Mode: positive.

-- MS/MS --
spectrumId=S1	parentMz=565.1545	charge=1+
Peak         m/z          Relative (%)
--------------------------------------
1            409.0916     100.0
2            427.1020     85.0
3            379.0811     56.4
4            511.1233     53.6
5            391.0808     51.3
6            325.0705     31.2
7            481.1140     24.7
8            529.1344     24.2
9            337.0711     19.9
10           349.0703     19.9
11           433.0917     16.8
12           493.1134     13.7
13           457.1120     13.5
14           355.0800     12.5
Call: C26H28O14, seen as [M+H]+. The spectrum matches Isoschaftoside, C1(c2c(O)c(C3OCC(O)C(O)C3O)c(O)c3c(=O)cc(-c4ccc(O)cc4)oc23)OC(CO)C(O)C(O)C1O (MSI level 2). Alternative with the same formula: Schaftoside (O=c1cc(-c2ccc(O)cc2)oc2c(C3OCC(O)C(O)C3O)c(O)c(C3OC(CO)C(O)C(O)C3O)c(O)c12). Class: Phenylpropanoids and polyketides / Flavonoids. tR 225 s.
Annotated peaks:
325.0705 C18H13O6+
337.0711 C19H13O6+
427.1020 C22H19O9+ (C4H10O5 lost)
433.0917 C24H17O8+ (C2H12O6 lost)
481.1140 C25H21O10+ (CH8O4 lost)
493.1134 C26H21O10+ (H8O4 lost)
511.1233 C26H23O11+ (3 H2O lost)
529.1344 C26H25O12+ (2 H2O lost)

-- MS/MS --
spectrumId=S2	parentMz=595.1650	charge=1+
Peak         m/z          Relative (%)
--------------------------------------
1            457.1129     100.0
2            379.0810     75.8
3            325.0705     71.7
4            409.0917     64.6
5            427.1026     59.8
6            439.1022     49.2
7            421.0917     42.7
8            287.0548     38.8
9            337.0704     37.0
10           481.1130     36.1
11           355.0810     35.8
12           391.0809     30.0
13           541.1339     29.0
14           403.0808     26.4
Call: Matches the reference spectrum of Vicenin 2. Formula C27H30O15, ion [M+H]+, structure O=c1cc(-c2ccc(O)cc2)oc2c(C3OC(CO)C(O)C(O)C3O)c(O)c(C3OC(CO)C(O)C(O)C3O)c(O)c12. (Flavonoids). tR 226 s.
Annotated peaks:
287.0548 C15H11O6+
325.0705 C18H13O6+
337.0704 C19H13O6+
355.0810 C19H15O7+
427.1026 C22H19O9+ (C5H12O6 lost)
457.1129 C23H21O10+ (C4H10O5 lost)
481.1130 C25H21O10+ (C2H10O5 lost)
541.1339 C27H25O12+ (3 H2O lost)

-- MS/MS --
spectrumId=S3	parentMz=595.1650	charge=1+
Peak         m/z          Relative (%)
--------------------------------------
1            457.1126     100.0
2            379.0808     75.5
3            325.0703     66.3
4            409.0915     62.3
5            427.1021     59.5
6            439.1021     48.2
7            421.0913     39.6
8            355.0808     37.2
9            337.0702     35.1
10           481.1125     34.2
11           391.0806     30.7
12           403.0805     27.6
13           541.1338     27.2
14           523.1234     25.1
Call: Putatively Vicenin 2 (C27H30O15, [M+H]+): O=c1cc(-c2ccc(O)cc2)oc2c(C3OC(CO)C(O)C(O)C3O)c(O)c(C3OC(CO)C(O)C(O)C3O)c(O)c12. Compound class: Flavonoids. tR 227 s.
Annotated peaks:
325.0703 C18H13O6+
337.0702 C19H13O6+
355.0808 C19H15O7+
427.1021 C22H19O9+ (C5H12O6 lost)
457.1126 C23H21O10+ (C4H10O5 lost)
481.1125 C25H21O10+ (C2H10O5 lost)
523.1234 C27H23O11+ (H8O4 lost)
541.1338 C27H25O12+ (3 H2O lost)

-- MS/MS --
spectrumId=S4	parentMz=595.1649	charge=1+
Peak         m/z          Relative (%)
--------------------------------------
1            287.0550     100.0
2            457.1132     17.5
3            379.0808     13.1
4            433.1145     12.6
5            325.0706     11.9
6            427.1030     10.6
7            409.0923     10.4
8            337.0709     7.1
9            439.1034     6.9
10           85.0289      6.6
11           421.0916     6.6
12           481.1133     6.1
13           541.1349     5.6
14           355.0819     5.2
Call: The ion is C27H31O15+. Likely class: Flavonoids. Confidence 1.00. tR 225 s.
Annotated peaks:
85.0289 C4H5O2+
287.0550 C15H11O6+
325.0706 C18H13O6+
337.0709 C19H13O6+
355.0819 C19H15O7+
427.1030 C22H19O9+ (C5H12O6 lost)
433.1145 C21H21O10+ (C6H10O5 lost)
457.1132 C23H21O10+ (C4H10O5 lost)
481.1133 C25H21O10+ (C2H10O5 lost)
541.1349 C27H25O12+ (3 H2O lost)

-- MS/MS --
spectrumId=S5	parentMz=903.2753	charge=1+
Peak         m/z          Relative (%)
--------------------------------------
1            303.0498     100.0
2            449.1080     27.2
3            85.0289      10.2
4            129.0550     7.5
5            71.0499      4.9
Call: CC1OC(OCC2OC(Oc3c(-c4ccc(O)cc4)oc4cc(OC5OC(CO)C(O)C(O)C5OC5OC(C)C(O)C(O)C5O)cc(O)c4c3=O)C(O)C(O)C2O)C(O)C(O)C1O or a close isomer (C39H50O24, [M+H]+). Likely class: Flavonoids. Confidence 0.96. tR 223 s.
Annotated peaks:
71.0499 C4H7O+
85.0289 C4H5O2+
129.0550 C6H9O3+
303.0498 C15H11O7+
449.1080 C21H21O11+

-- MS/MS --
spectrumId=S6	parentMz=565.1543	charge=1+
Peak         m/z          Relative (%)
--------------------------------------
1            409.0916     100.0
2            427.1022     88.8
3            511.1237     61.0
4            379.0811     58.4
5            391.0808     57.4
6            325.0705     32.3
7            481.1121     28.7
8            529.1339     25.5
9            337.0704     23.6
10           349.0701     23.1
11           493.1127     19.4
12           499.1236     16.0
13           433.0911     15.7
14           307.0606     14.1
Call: [M+H]+, C26H28O14, O=c1cc(-c2ccc(O)cc2)oc2c(C3OC(CO)C(O)C(O)C3O)c(O)c(C3OCC(O)C(O)C3O)c(O)c12, Isoschaftoside [level 2] Ambiguous: Schaftoside (O=c1cc(-c2ccc(O)cc2)oc2c(C3OCC(O)C(O)C3O)c(O)c(C3OC(CO)C(O)C(O)C3O)c(O)c12) fits too. Belongs to Phenylpropanoids and polyketides / Flavonoids. tR 222 s.
Annotated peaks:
307.0606 C18H11O5+
325.0705 C18H13O6+
337.0704 C19H13O6+
427.1022 C22H19O9+ (C4H10O5 lost)
433.0911 C24H17O8+ (C2H12O6 lost)
493.1127 C26H21O10+ (H8O4 lost)
499.1236 C25H23O11+ (CH6O3 lost)
511.1237 C26H23O11+ (3 H2O lost)
529.1339 C26H25O12+ (2 H2O lost)

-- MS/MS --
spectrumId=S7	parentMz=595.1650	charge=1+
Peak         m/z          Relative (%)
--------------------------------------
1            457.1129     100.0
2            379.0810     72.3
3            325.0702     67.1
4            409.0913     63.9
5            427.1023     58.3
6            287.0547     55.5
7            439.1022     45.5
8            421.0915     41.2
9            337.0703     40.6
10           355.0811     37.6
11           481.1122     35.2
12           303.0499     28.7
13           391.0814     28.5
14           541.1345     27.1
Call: [M+H]+ of Vicenin 2 (C27H30O15); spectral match. O=c1cc(-c2ccc(O)cc2)oc2c(C3OC(CO)C(O)C(O)C3O)c(O)c(C3OC(CO)C(O)C(O)C3O)c(O)c12. Belongs to Flavonoids. tR 222 s.
Annotated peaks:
287.0547 C15H11O6+
325.0702 C18H13O6+
337.0703 C19H13O6+
355.0811 C19H15O7+
427.1023 C22H19O9+ (C5H12O6 lost)
457.1129 C23H21O10+ (C4H10O5 lost)
481.1122 C25H21O10+ (C2H10O5 lost)
541.1345 C27H25O12+ (3 H2O lost)

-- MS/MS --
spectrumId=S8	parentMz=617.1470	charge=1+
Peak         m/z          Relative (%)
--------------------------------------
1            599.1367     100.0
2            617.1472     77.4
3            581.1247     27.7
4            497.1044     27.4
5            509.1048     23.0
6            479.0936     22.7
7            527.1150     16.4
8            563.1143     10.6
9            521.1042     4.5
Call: The ion is C27H30NaO15+. Likely class: Flavonoids. Confidence 1.00. tR 227 s.
Annotated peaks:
509.1048 C24H22NaO11+ (C3H8O4 lost)
599.1367 C27H28NaO14+ (H2O lost)
617.1472 C27H30NaO15+ precursor

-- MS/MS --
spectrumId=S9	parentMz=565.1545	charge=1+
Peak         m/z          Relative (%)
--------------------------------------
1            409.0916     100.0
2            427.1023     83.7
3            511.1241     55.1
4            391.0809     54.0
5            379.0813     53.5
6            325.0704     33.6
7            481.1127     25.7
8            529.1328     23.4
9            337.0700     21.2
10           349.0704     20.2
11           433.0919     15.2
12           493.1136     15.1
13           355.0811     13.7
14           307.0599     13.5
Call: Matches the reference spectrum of Isoschaftoside. Formula C26H28O14, ion [M+H]+, structure C1(O)C(O)COC(c2c(O)c(C3OC(CO)C(O)C(O)C3O)c3oc(-c4ccc(O)cc4)cc(=O)c3c2O)C1O. The spectrum does not separate it from Schaftoside (O=c1cc(-c2ccc(O)cc2)oc2c(C3OCC(O)C(O)C3O)c(O)c(C3OC(CO)C(O)C(O)C3O)c(O)c12). Class: Phenylpropanoids and polyketides / Flavonoids. tR 221 s.
Annotated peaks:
307.0599 C18H11O5+
325.0704 C18H13O6+
355.0811 C19H15O7+
427.1023 C22H19O9+ (C4H10O5 lost)
433.0919 C24H17O8+ (C2H12O6 lost)
481.1127 C25H21O10+ (CH8O4 lost)
493.1136 C26H21O10+ (H8O4 lost)
511.1241 C26H23O11+ (3 H2O lost)

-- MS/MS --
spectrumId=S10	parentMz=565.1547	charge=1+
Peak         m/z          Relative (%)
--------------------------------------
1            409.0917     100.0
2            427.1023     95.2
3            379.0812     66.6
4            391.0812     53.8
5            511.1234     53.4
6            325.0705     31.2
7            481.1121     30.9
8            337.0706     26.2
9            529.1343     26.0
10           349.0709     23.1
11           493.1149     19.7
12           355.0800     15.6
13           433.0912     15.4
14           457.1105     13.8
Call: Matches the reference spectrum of Isoschaftoside. Formula C26H28O14, ion [M+H]+, structure O=c1cc(-c2ccc(O)cc2)oc2c(C3OC(CO)C(O)C(O)C3O)c(O)c(C3OCC(O)C(O)C3O)c(O)c12. Could also be Schaftoside (O=c1cc(-c2ccc(O)cc2)oc2c(C3OCC(O)C(O)C3O)c(O)c(C3OC(CO)C(O)C(O)C3O)c(O)c12). Belongs to Phenylpropanoids and polyketides / Flavonoids. tR 224 s.
Annotated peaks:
325.0705 C18H13O6+
337.0706 C19H13O6+
427.1023 C22H19O9+ (C4H10O5 lost)
433.0912 C24H17O8+ (C2H12O6 lost)
493.1149 C26H21O10+ (H8O4 lost)
511.1234 C26H23O11+ (3 H2O lost)
529.1343 C26H25O12+ (2 H2O lost)

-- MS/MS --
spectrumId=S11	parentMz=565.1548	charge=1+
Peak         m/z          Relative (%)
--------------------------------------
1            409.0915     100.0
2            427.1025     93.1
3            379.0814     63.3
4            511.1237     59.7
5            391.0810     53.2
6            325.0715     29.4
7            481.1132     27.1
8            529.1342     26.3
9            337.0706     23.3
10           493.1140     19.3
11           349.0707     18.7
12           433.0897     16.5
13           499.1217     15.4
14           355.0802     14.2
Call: Isoschaftoside, C26H28O14, [M+H]+, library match (level 2). SMILES O=c1cc(-c2ccc(O)cc2)oc2c(C3OC(CO)C(O)C(O)C3O)c(O)c(C3OCC(O)C(O)C3O)c(O)c12 The spectrum does not separate it from Schaftoside (O=c1cc(-c2ccc(O)cc2)oc2c(C3OCC(O)C(O)C3O)c(O)c(C3OC(CO)C(O)C(O)C3O)c(O)c12). Belongs to Phenylpropanoids and polyketides / Flavonoids. tR 226 s.
Annotated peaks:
325.0715 C18H13O6+
337.0706 C19H13O6+
427.1025 C22H19O9+ (C4H10O5 lost)
481.1132 C25H21O10+ (CH8O4 lost)
493.1140 C26H21O10+ (H8O4 lost)
511.1237 C26H23O11+ (3 H2O lost)
529.1342 C26H25O12+ (2 H2O lost)

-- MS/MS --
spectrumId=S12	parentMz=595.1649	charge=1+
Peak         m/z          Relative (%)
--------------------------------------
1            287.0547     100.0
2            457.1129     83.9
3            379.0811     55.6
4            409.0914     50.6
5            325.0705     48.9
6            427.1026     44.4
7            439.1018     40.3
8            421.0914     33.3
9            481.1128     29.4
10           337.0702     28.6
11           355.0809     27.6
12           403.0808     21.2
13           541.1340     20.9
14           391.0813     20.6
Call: Vicenin 2, C27H30O15, [M+H]+, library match (level 2). SMILES C1(CO)OC(c2c(O)c(C3OC(CO)C(O)C(O)C3O)c(O)c3c(=O)cc(-c4ccc(O)cc4)oc23)C(O)C(O)C1O Stereochemistry is not determined. Class: Phenylpropanoids and polyketides / Flavonoids. tR 224 s.
Annotated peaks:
287.0547 C15H11O6+
325.0705 C18H13O6+
337.0702 C19H13O6+
355.0809 C19H15O7+
427.1026 C22H19O9+ (C5H12O6 lost)
457.1129 C23H21O10+ (C4H10O5 lost)
481.1128 C25H21O10+ (C2H10O5 lost)
541.1340 C27H25O12+ (3 H2O lost)

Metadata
Organism or sample type: Amorpha fruticosa
Instrument: Orbitrap Fusion
Run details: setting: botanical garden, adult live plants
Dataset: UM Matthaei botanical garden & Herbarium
